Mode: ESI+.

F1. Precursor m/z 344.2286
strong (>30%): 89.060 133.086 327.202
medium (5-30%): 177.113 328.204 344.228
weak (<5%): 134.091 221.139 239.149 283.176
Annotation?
C14H30O8, seen as [M+NH4]+; assigned to heptaethylene glycol, OCCOCCOCCOCCOCCOCCOCCO. Likely class: Organooxygen compounds. It comes off at 141 s.
Possible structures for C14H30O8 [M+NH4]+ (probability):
heptaethylene glycol, OCCOCCOCCOCCOCCOCCOCCO, p=97%
not listed, p=3%
Peaks:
344.228 precursor
327.202 C14H31O8+ (NH3 lost)
177.113 C8H17O4+ (C6H17NO4 lost)
133.086 C6H13O3+
89.060 C4H9O2+

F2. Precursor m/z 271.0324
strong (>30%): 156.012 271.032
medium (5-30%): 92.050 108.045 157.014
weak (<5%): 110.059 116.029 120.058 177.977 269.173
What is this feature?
sulfamethizole, C9H10N4O2S2, [M+H]+, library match (level 2). SMILES Cc1nnc(NS(=O)(=O)c2ccc(N)cc2)s1 Isomers are not excluded. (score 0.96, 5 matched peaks). It comes off at 148 s.
Peaks:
271.032 precursor
156.012 C6H6NO2S+ (C3H5N3S lost)
116.029 C3H6N3S+ (C6H5NO2S lost)
108.045 C6H6NO+ (C3H5N3OS2 lost)
92.050 C6H6N+ (C3H5N3O2S2 lost)

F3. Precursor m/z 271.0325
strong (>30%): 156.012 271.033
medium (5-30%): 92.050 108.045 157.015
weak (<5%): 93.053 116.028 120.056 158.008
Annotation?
Level 2: sulfamethizole | C9H10N4O2S2 | [M+H]+ | Cc1nnc(NS(=O)(=O)c2ccc(N)cc2)s1. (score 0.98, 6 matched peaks). It comes off at 150 s.
Peaks:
271.033 precursor
156.012 C6H6NO2S+ (C3H5N3S lost)
116.028 C3H6N3S+ (C6H5NO2S lost)
108.045 C6H6NO+ (C3H5N3OS2 lost)
92.050 C6H6N+ (C3H5N3O2S2 lost)

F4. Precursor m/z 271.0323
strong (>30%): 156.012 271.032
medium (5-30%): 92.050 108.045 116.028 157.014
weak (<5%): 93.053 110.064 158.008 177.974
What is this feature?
[M+H]+ of sulfamethizole (C9H10N4O2S2); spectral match. Cc1nnc(NS(=O)(=O)c2ccc(N)cc2)s1. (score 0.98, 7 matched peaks). It comes off at 151 s.
Peaks:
271.032 precursor
156.012 C6H6NO2S+ (C3H5N3S lost)
116.028 C3H6N3S+ (C6H5NO2S lost)
108.045 C6H6NO+ (C3H5N3OS2 lost)
92.050 C6H6N+ (C3H5N3O2S2 lost)

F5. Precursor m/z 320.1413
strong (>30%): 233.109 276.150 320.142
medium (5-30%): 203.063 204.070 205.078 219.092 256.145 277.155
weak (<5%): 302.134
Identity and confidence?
C16H18FN3O3, seen as [M+H]+; assigned to Norfloxacin, CCn1cc(C(=O)O)c(=O)c2cc(F)c(N3CCNCC3)cc21. It comes off at 155 s.
Possible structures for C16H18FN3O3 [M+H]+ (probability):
Norfloxacin, CCn1cc(C(=O)O)c(=O)c2cc(F)c(N3CCNCC3)cc21, p=97%
not listed, p=3%
Peaks:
320.142 precursor
256.145 C15H18N3O+ (CHFO2 lost)
219.092 C15H11N2+ (CH8FNO3 lost)
205.078 C11H10FN2O+ (C5H9NO2 lost)
204.070 C11H9FN2O+•
203.063 C11H8FN2O+ (C5H11NO2 lost)

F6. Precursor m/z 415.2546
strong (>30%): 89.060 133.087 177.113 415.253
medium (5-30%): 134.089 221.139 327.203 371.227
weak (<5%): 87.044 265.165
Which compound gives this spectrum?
Neutral formula C18H38O10 ([M+H]+); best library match Nonaethylene glycol, SMILES C(COCCOCCOCCOCCOCCO)OCCOCCOCCO. It comes off at 156 s.
Peaks:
415.253 precursor
327.203 C14H31O8+ (C4H8O2 lost)
265.165 C12H25O6+ (C6H14O4 lost)
221.139 C10H21O5+ (C8H18O5 lost)
177.113 C8H17O4+
133.087 C6H13O3+
89.060 C4H9O2+
87.044 C4H7O2+

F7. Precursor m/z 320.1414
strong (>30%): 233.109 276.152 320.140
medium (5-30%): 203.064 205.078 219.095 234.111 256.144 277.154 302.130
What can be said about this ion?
C16H18FN3O3, [M+H]+: Norfloxacin or an isomer (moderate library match). CCn1cc(C(=O)O)c(=O)c2cc(F)c(N3CCNCC3)cc21. It comes off at 156 s.
Peaks:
320.140 precursor
302.130 C16H17FN3O2+ (H2O lost)
276.152 C15H19FN3O+ (CO2 lost)
219.095 C12H12FN2O+ (C4H7NO2 lost)
205.078 C11H10FN2O+ (C5H9NO2 lost)

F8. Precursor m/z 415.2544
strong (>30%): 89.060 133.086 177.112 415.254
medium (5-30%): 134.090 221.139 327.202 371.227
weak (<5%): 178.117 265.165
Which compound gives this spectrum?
C18H38O10, seen as [M+H]+. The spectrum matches Nonaethylene glycol, C(O)COCCOCCOCCOCCOCCOCCOCCOCCO (MSI level 2). It comes off at 157 s.
Peaks:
415.254 precursor
327.202 C14H31O8+ (C4H8O2 lost)
265.165 C12H25O6+ (C6H14O4 lost)
221.139 C10H21O5+ (C8H18O5 lost)
177.112 C8H17O4+
133.086 C6H13O3+
89.060 C4H9O2+

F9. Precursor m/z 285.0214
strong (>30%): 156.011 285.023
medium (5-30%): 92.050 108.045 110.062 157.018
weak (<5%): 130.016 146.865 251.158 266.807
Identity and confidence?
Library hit: Sulfachloropyridazine; C10H9ClN4O2S; [M+H]+; c1cc(N)ccc1S(=O)(=O)Nc1ccc(Cl)nn1. The spectrum does not separate it from Sulfaclozine (Nc1ccc(S(=O)(=O)Nc2cncc(Cl)n2)cc1). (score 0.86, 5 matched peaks). It comes off at 165 s.
Peaks:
285.023 precursor
156.011 C6H6NO2S+ (C4H4ClN3 lost)
108.045 C6H6NO+ (C4H4ClN3OS lost)
92.050 C6H6N+ (C4H4ClN3O2S lost)

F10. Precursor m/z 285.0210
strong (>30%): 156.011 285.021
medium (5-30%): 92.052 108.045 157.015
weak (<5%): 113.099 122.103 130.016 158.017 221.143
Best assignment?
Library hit: Sulfachloropyridazine; C10H9ClN4O2S; [M+H]+; Nc1ccc(S(=O)(=O)Nc2ccc(Cl)nn2)cc1. The spectrum does not separate it from Sulfaclozine (Nc1ccc(S(=O)(=O)Nc2cncc(Cl)n2)cc1). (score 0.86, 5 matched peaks). It comes off at 167 s.
Peaks:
285.021 precursor
156.011 C6H6NO2S+ (C4H4ClN3 lost)
108.045 C6H6NO+ (C4H4ClN3OS lost)

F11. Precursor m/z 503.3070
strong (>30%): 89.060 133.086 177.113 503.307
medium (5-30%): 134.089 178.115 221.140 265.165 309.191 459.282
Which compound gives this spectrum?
[M+H]+, C22H46O12, C(COCCOCCOCCO)OCCOCCOCCOCCOCCOCCOCCO, undecaethylene glycol [level 2] Stereochemistry is not determined. It comes off at 168 s.
Peaks:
503.307 precursor
459.282 C20H43O11+ (C2H4O lost)
265.165 C12H25O6+
221.140 C10H21O5+
177.113 C8H17O4+
133.086 C6H13O3+
89.060 C4H9O2+

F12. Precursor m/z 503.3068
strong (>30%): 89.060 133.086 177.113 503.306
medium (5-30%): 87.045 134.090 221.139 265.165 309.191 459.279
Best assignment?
undecaethylene glycol, C22H46O12, [M+H]+, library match (level 2). SMILES C(CO)OCCOCCOCCOCCOCCOCCOCCOCCOCCOCCO Regioisomers cannot be ruled out by MS2. It comes off at 169 s.
Peaks:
503.306 precursor
265.165 C12H25O6+
221.139 C10H21O5+
177.113 C8H17O4+
133.086 C6H13O3+
89.060 C4H9O2+
87.045 C4H7O2+

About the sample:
Species: Homo sapiens
Instrument: maXis impact HD
Sample: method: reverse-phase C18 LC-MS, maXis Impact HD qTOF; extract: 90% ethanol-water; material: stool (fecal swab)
Project: American Gut Phase 1 - Metabolomics
